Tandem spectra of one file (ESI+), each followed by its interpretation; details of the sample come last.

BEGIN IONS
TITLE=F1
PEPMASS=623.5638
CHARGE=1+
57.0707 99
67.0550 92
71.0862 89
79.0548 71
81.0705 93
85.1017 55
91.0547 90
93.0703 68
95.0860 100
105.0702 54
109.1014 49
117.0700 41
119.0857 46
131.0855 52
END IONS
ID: Level 3: related to DG 36:2, with +H2 (+2.0157 Da). So [M+H]+ of C39H74O5. The scaffold is a hypothesis. Collision energy 25.
Annotated peaks: 57.0707 C4H9+; 67.0550 C5H7+; 71.0862 C5H11+; 79.0548 C6H7+; 81.0705 C6H9+; 85.1017 C6H13+; 91.0547 C7H7+; 93.0703 C7H9+; 95.0860 C7H11+; 105.0702 C8H9+; 109.1014 C8H13+; 119.0857 C9H11+; 131.0855 C10H11+

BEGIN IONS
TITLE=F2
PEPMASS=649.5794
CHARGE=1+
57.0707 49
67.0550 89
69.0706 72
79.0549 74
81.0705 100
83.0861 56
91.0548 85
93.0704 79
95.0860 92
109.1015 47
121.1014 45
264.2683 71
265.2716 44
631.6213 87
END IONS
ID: Ion C41H77O5+; neutral C41H76O5, RDBE 4; structure open. Collision energy 25.
Annotated peaks: 57.0707 C4H9+; 67.0550 C5H7+; 69.0706 C5H9+; 79.0549 C6H7+; 81.0705 C6H9+; 83.0861 C6H11+; 91.0548 C7H7+; 93.0704 C7H9+; 95.0860 C7H11+; 109.1015 C8H13+; 121.1014 C9H13+

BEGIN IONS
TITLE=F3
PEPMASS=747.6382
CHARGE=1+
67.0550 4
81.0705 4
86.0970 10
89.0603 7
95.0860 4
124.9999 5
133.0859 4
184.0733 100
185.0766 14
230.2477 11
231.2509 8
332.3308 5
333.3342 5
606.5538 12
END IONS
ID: sphingomyelin; SM 37:0;O2; C42H87N2O6P; [M+H]+. Collision energy 25.
Annotated peaks: 81.0705 C6H9+; 86.0970 C5H12N+; 95.0860 C7H11+

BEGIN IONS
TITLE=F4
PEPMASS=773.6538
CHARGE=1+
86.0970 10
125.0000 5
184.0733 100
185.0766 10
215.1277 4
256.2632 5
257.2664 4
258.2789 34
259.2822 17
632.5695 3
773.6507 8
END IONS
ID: Level 3: SM 39:1;O2 | C44H89N2O6P | [M+H]+. Collision energy 25.
Annotated peaks: 86.0970 C5H12N+; 773.6507 C44H90N2O6P+ (precursor)

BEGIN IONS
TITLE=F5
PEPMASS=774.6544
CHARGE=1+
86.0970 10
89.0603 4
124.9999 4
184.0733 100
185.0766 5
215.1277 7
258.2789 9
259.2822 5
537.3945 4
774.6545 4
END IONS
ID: Unknown. Collision energy 25.

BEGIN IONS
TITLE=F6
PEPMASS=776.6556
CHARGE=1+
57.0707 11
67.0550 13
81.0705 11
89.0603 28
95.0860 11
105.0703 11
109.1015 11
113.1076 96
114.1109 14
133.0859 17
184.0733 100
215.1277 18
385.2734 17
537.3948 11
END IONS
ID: ether phosphatidylcholine; PC O-36:0; C44H90NO7P; [M+H]+. Sum composition; the individual chains are not resolved. Collision energy 25.
Annotated peaks: 57.0707 C4H9+; 67.0550 C5H7+; 81.0705 C6H9+; 95.0860 C7H11+; 105.0703 C8H9+; 109.1015 C8H13+; 385.2734 C18H42O6P+; 537.3948 C28H58O7P+

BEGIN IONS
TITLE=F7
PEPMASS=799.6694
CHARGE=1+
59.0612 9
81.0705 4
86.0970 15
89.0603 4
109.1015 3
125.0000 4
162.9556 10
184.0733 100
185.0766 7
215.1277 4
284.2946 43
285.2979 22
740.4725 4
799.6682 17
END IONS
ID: SM 41:2;O2, C46H91N2O6P, [M+H]+; sphingomyelin by its class-specific fragments. Sum composition; the individual chains are not resolved. Collision energy 25.
Annotated peaks: 59.0612 C2H7N2+; 86.0970 C5H12N+; 162.9556 C2N2O5P+; 799.6682 C46H92N2O6P+ (precursor)

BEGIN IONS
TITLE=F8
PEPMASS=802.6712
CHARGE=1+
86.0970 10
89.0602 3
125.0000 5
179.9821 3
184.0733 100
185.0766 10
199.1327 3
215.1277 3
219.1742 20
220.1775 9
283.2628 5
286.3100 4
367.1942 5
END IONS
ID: ether phosphatidylcholine; PC O-38:1; C46H92NO7P; [M+H]+. Collision energy 25.
Annotated peaks: 86.0970 C5H12N+; 125.0000 C2H6O4P+

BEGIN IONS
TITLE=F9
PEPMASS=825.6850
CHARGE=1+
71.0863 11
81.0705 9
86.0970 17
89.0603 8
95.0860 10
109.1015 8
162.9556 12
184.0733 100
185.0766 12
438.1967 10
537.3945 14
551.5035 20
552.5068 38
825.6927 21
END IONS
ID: Formula only (level 4): ion C48H94N2O6P+; adduct uncertain. Collision energy 25.
Annotated peaks: 71.0863 C5H11+; 81.0705 C6H9+; 86.0970 C5H12N+; 95.0860 C7H11+; 109.1015 C8H13+; 162.9556 C2N2O5P+; 825.6927 C48H94N2O6P+ (precursor)

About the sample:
Source: Mus musculus
Instrument: Thermo Q Exactive Plus Orbitrap
Material: liver
Treatment: 50 nm polystyrene nanoplastic
Time: 12 weeks
Dose: 100 mg/kg body weight weekly
Run details: sample source: Liver; chromatography: None (Direct infusion)
Title: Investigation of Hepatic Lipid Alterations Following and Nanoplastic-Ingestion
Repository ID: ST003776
